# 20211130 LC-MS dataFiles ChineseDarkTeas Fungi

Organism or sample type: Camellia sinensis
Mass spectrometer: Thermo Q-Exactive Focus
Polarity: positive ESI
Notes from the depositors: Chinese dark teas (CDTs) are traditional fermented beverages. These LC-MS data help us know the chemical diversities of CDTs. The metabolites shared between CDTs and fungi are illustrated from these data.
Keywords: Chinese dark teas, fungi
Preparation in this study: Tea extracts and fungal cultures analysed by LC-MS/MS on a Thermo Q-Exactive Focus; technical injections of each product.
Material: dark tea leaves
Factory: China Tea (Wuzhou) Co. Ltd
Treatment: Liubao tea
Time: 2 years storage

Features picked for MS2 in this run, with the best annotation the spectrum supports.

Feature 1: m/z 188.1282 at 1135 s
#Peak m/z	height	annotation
55.018	10	C3H3O+ (loss of C6H15NO2)
55.055	100	C4H7+ (loss of C5H11NO3)
57.070	12	C4H9+ (loss of C5H9NO3)
67.055	8	C5H7+ (loss of C4H11NO3)
69.034	6	C4H5O+ (loss of C5H13NO2)
69.070	13	C5H9+ (loss of C4H9NO3)
79.054	9	C6H7+ (loss of C3H11NO3)
81.070	9	C6H9+ (loss of C3H9NO3)
83.086	38	C6H11+ (loss of C3H7NO3)
86.060	6	C4H8NO+ (loss of C5H10O2)
97.101	84	C7H13+ (loss of C2H5NO3)
100.112	12	C6H14N+ (loss of C3H4O3)
107.086	18	C8H11+ (loss of CH7NO3)
125.096	92	C8H13O+ (loss of CH5NO2)
142.123	30	C8H16NO+ (loss of CH2O2)
143.107	8	C8H15O2+ (loss of CH3NO)
171.102	7	C9H15O3+ (loss of NH3)
188.130	12	C9H18NO3+ precursor
Annotation: Level 3: related to the [M+H]+ ion of Azelaic acid, O=C(O)CCCCCCCC(=O)O, with +HN -O (-0.9840 Da). (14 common, 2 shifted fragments) Formula C9H17NO3, [M+H]+. Reads as O replaced by NH (such as acid to amide). The scaffold is a hypothesis.

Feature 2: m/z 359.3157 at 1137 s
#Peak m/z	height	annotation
55.055	5	C4H7+
57.070	38	C4H9+
67.054	13	C5H7+
69.070	4	C5H9+
71.086	24	C5H11+
81.070	10	C6H9+
83.086	5	C6H11+
85.101	4	C6H13+
95.086	19	C7H11+
97.101	10	C7H13+
109.101	11	C8H13+
123.117	3	C9H15+
267.269	23	C18H35O+ (loss of C3H8O3)
285.280	9	C18H37O2+ (loss of C3H6O2)
341.305	100	C21H41O3+ (loss of H2O)
Annotation: C21H42O4, [M+H]+: MG 18:0 or an isomer (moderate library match). Belongs to monoacylglycerol.

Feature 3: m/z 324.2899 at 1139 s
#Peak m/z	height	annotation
55.055	10	C4H7+
62.060	100	C2H8NO+
67.054	18	C5H7+
69.070	8	C5H9+
79.054	3
81.070	18	C6H9+
95.086	9	C7H11+
307.263	5	C20H35O2+ (loss of NH3)
324.290	86	C20H38NO2+ precursor
Annotation: Lipid NAE 18:2 (C20H37NO2, [M+H]+); chains and positions are not fixed.

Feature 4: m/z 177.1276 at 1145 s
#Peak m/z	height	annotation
79.054	7	C6H7+ (loss of C6H10O)
91.054	25	C7H7+ (loss of C5H10O)
105.070	56	C8H9+ (loss of C4H8O)
115.054	10	C9H7+ (loss of C3H10O)
116.062	5
117.070	52	C9H9+ (loss of C3H8O)
119.086	28	C9H11+ (loss of C3H6O)
121.065	5	C8H9O+ (loss of C4H8)
128.062	5
129.070	7	C10H9+ (loss of C2H8O)
130.078	27	C10H10+•
133.065	20	C9H9O+ (loss of C3H8)
135.081	30	C9H11O+ (loss of C3H6)
143.086	8	C11H11+ (loss of CH6O)
145.101	81	C11H13+ (loss of CH4O)
147.081	5	C10H11O+ (loss of C2H6)
147.117	24	C11H15+ (loss of CH2O)
148.088	19	C10H12O+•
149.096	12	C10H13O+ (loss of C2H4)
159.117	3
162.105	3
177.128	100	C12H17O+ precursor
Annotation: Ion formula C12H17O+; adduct and structure open.

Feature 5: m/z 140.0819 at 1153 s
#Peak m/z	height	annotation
56.050	5	C3H6N+ (loss of C3H4N2O)
57.935	34
58.029	100	C2H4NO+ (loss of C4H6N2)
58.065	9	C3H8N+ (loss of C3H2N2O)
70.065	5	C4H8N+ (loss of C2H2N2O)
98.072	33	C4H8N3+ (loss of C2H2O)
98.944	5
99.055	47	C4H7N2O+ (loss of C2H3N)
116.972	79
122.071	9	C6H8N3+ (loss of H2O)
123.092	6
140.082	48	C6H10N3O+ precursor
Annotation: Ion formula C6H10N3O+; adduct and structure open.

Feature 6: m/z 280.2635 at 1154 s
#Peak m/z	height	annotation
55.055	41	C4H7+
57.070	12	C4H9+
67.054	41	C5H7+
69.070	36	C5H9+
79.054	10	C6H7+
81.070	47	C6H9+ (loss of C12H25NO)
83.086	22	C6H11+ (loss of C12H23NO)
91.054	5	C7H7+ (loss of C11H27NO)
93.070	14	C7H9+ (loss of C11H25NO)
95.086	44	C7H11+ (loss of C11H23NO)
97.101	9	C7H13+ (loss of C11H21NO)
105.070	5	C8H9+ (loss of C10H25NO)
107.086	8	C8H11+ (loss of C10H23NO)
109.101	17	C8H13+ (loss of C10H21NO)
114.091	5	C6H12NO+ (loss of C12H22)
121.101	5	C9H13+ (loss of C9H21NO)
133.101	11	C10H13+ (loss of C8H21NO)
149.133	8	C11H17+ (loss of C7H17NO)
179.180	11	C13H23+ (loss of C5H11NO)
245.226	47	C18H29+ (loss of H2O + NH3)
263.237	69	C18H31O+ (loss of NH3)
280.264	100	C18H34NO+ precursor
Annotation: Ion formula C18H34NO+; adduct and structure open. Class: Fatty Acyls.

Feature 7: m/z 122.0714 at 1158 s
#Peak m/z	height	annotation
53.944	2
54.034	5	C3H4N+ (loss of C3H4N2)
57.011	2
68.050	6	C4H6N+ (loss of C2H2N2)
81.045	22	C4H5N2+ (loss of C2H3N)
82.053	9
95.061	16	C5H7N2+ (loss of HCN)
122.072	100	C6H8N3+ precursor
Annotation: Ion formula C6H8N3+; adduct and structure open.

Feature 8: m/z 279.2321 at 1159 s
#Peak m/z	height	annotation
55.055	11	C4H7+
67.055	100	C5H7+
69.070	6	C5H9+
79.055	10	C6H7+
81.070	86	C6H9+ (loss of C12H22O2)
93.070	8	C7H9+ (loss of C11H22O2)
95.086	60	C7H11+ (loss of C11H20O2)
109.101	32	C8H13+ (loss of C10H18O2)
121.101	4
123.117	20	C9H15+ (loss of C9H16O2)
137.132	8	C10H17+ (loss of C8H14O2)
149.024	8
151.148	4	C11H19+ (loss of C7H12O2)
195.139	5	C12H19O2+ (loss of C6H12)
223.169	5	C14H23O2+ (loss of C4H8)
243.211	4
261.223	4	C18H29O+ (loss of H2O)
279.232	81	C18H31O2+ precursor
Annotation: Ion formula C18H31O2+; adduct and structure open. Class: Fatty Acyls.

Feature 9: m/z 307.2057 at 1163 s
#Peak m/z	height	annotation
91.054	5	C7H7+
105.070	19	C8H9+
131.086	5	C10H11+ (loss of C12H16O)
159.117	12	C12H15+ (loss of C10H12O)
173.195	5
263.181	7
307.206	100	C22H27O+ precursor
Annotation: Ion formula C22H27O+; adduct and structure open.

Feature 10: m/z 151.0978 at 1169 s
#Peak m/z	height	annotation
53.896	4
68.050	21	C4H6N+ (loss of C3H5N3)
69.045	14	C3H5N2+ (loss of C4H6N2)
69.058	17
77.999	19
82.053	7
82.065	5	C5H8N+ (loss of C2H3N3)
83.060	6	C4H7N2+ (loss of C3H4N2)
86.024	4
87.004	63
95.086	5
109.076	9	C6H9N2+ (loss of CH2N2)
110.020	5
110.072	41	C5H8N3+ (loss of C2H3N)
111.079	100
113.964	9
123.080	8
123.091	4
124.087	6	C6H10N3+ (loss of HCN)
131.974	8
134.071	4	C7H8N3+ (loss of NH3)
151.098	69	C7H11N4+ precursor
Annotation: Ion formula C7H11N4+; adduct and structure open.

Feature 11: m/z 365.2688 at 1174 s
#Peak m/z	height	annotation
57.070	12	C4H9+
85.065	5	C5H9O+
109.065	11	C7H9O+
151.076	9	C9H11O2+
263.201	100	C17H27O2+ (loss of C5H10O2)
365.270	26	C22H37O4+ precursor
Annotation: Ion formula C22H37O4+; adduct and structure open.

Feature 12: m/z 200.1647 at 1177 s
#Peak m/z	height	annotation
55.055	18	C4H7+ (loss of C7H15NO2)
57.034	3
57.070	3
67.055	59	C5H7+ (loss of C6H15NO2)
69.070	30	C5H9+ (loss of C6H13NO2)
71.049	23	C4H7O+ (loss of C7H15NO)
79.054	12	C6H7+ (loss of C5H15NO2)
81.070	99	C6H9+ (loss of C5H13NO2)
83.086	5	C6H11+ (loss of C5H11NO2)
85.065	47	C5H9O+ (loss of C6H13NO)
90.977	3
91.054	5	C7H7+ (loss of C4H15NO2)
95.086	100	C7H11+ (loss of C4H11NO2)
105.070	9	C8H9+ (loss of C3H13NO2)
119.086	9	C9H11+ (loss of C2H11NO2)
121.101	10	C9H13+ (loss of C2H9NO2)
123.117	13	C9H15+ (loss of C2H7NO2)
137.133	10	C10H17+ (loss of CH5NO2)
147.117	46	C11H15+ (loss of 2 H2O + NH3)
165.128	44	C11H17O+ (loss of H2O + NH3)
183.138	29	C11H19O2+ (loss of NH3)
200.164	20	C11H22NO2+ precursor
Annotation: Ion formula C11H22NO2+; adduct and structure open.

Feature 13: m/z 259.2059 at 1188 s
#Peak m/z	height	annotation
69.070	16	C5H9+ (loss of C13H18O)
71.049	19	C4H7O+ (loss of C14H20)
81.070	14	C6H9+ (loss of C12H18O)
85.065	8	C5H9O+ (loss of C13H18)
91.054	8	C7H7+ (loss of C11H20O)
93.070	7	C7H9+ (loss of C11H18O)
105.070	8	C8H9+ (loss of C10H18O)
107.086	8	C8H11+ (loss of C10H16O)
119.086	32	C9H11+ (loss of C9H16O)
123.117	17	C9H15+ (loss of C9H12O)
133.101	26	C10H13+ (loss of C8H14O)
135.080	16	C9H11O+ (loss of C9H16)
145.101	23	C11H13+ (loss of C7H14O)
147.117	7	C11H15+ (loss of C7H12O)
159.117	15	C12H15+ (loss of C6H12O)
161.133	23	C12H17+ (loss of C6H10O)
167.073	21
175.148	62	C13H19+ (loss of C5H8O)
201.164	18	C15H21+ (loss of C3H6O)
203.143	7	C14H19O+ (loss of C4H8)
241.195	19	C18H25+ (loss of H2O)
259.206	100	C18H27O+ precursor
Annotation: Ion formula C18H27O+; adduct and structure open. Class: Prenol lipids.

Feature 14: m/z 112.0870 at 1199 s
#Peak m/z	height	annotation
54.034	3	C3H4N+ (loss of C2H6N2)
55.055	2	C4H7+ (loss of CH3N3)
58.066	2	C3H8N+ (loss of C2H2N2)
68.050	4	C4H6N+ (loss of CH4N2)
70.065	21	C4H8N+ (loss of CH2N2)
71.024	1
71.061	13	C3H7N2+ (loss of C2H3N)
79.997	1
83.086	3
84.056	2	C3H6N3+ (loss of C2H4)
85.076	7	C4H9N2+ (loss of HCN)
89.002	6
94.065	1
95.024	1
95.061	7	C5H7N2+ (loss of NH3)
97.076	2
98.007	6
112.087	100	C5H10N3+ precursor
Annotation: Ion formula C5H10N3+; adduct and structure open.

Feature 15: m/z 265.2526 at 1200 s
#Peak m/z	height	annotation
55.055	12	C4H7+
69.070	8	C5H9+ (loss of C13H24O)
83.086	11	C6H11+ (loss of C12H22O)
93.070	5	C7H9+ (loss of C11H24O)
247.242	10	C18H31+ (loss of H2O)
265.253	100	C18H33O+ precursor
Annotation: Ion formula C18H33O+; adduct and structure open.

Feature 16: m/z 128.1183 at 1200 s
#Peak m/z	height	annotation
58.066	13	C3H8N+ (loss of C3H6N2)
70.065	76	C4H8N+ (loss of C2H6N2)
85.040	6
85.076	24	C4H9N2+ (loss of C2H5N)
86.060	12
87.092	35	C4H11N2+ (loss of C2H3N)
95.961	5
100.087	6	C4H10N3+ (loss of C2H4)
102.139	6
111.092	100	C6H11N2+ (loss of NH3)
128.118	12	C6H14N3+ precursor
Annotation: Ion formula C6H14N3+; adduct and structure open.

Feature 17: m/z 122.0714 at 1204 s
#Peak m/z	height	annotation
54.034	14	C3H4N+ (loss of C3H4N2)
56.041	1
57.045	1
68.050	4	C4H6N+ (loss of C2H2N2)
79.055	1
81.045	28	C4H5N2+ (loss of C2H3N)
82.053	11
95.061	19	C5H7N2+ (loss of HCN)
105.045	3	C6H5N2+ (loss of NH3)
107.073	2
122.072	100	C6H8N3+ precursor
Annotation: Ion formula C6H8N3+; adduct and structure open.

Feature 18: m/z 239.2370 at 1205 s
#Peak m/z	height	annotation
55.055	10	C4H7+ (loss of C12H24O)
57.070	100	C4H9+ (loss of C12H22O)
62.904	5
67.054	37	C5H7+ (loss of C11H24O)
69.070	10	C5H9+ (loss of C11H22O)
71.086	69	C5H11+ (loss of C11H20O)
81.070	30	C6H9+ (loss of C10H22O)
83.086	24	C6H11+ (loss of C10H20O)
85.101	37	C6H13+ (loss of C10H18O)
95.086	51	C7H11+ (loss of C9H20O)
97.102	9	C7H13+ (loss of C9H18O)
109.101	25	C8H13+ (loss of C8H18O)
161.056	6
Annotation: Ion formula C16H31O+; adduct and structure open. Class: Fatty Acyls.

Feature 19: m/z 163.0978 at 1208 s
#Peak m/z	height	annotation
54.034	65	C3H4N+ (loss of C5H7N3)
81.045	47	C4H5N2+ (loss of C4H6N2)
82.053	50
95.061	16	C5H7N2+ (loss of C3H4N2)
97.076	4	C5H9N2+ (loss of C3H2N2)
98.071	5	C4H8N3+ (loss of C4H3N)
100.040	4
122.072	44	C6H8N3+ (loss of C2H3N)
123.079	50	C6H9N3+•
136.087	9	C7H10N3+ (loss of HCN)
140.082	20
146.072	5	C8H8N3+ (loss of NH3)
163.098	100	C8H11N4+ precursor
Annotation: Ion formula C8H11N4+; adduct and structure open.

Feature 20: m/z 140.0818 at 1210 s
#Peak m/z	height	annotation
56.050	7	C3H6N+ (loss of C3H4N2O)
57.045	7	C2H5N2+ (loss of C4H5NO)
58.029	100	C2H4NO+ (loss of C4H6N2)
81.045	3
98.071	27	C4H8N3+ (loss of C2H2O)
99.055	30	C4H7N2O+ (loss of C2H3N)
116.972	13
122.071	13	C6H8N3+ (loss of H2O)
140.082	28	C6H10N3O+ precursor
Annotation: Ion formula C6H10N3O+; adduct and structure open.
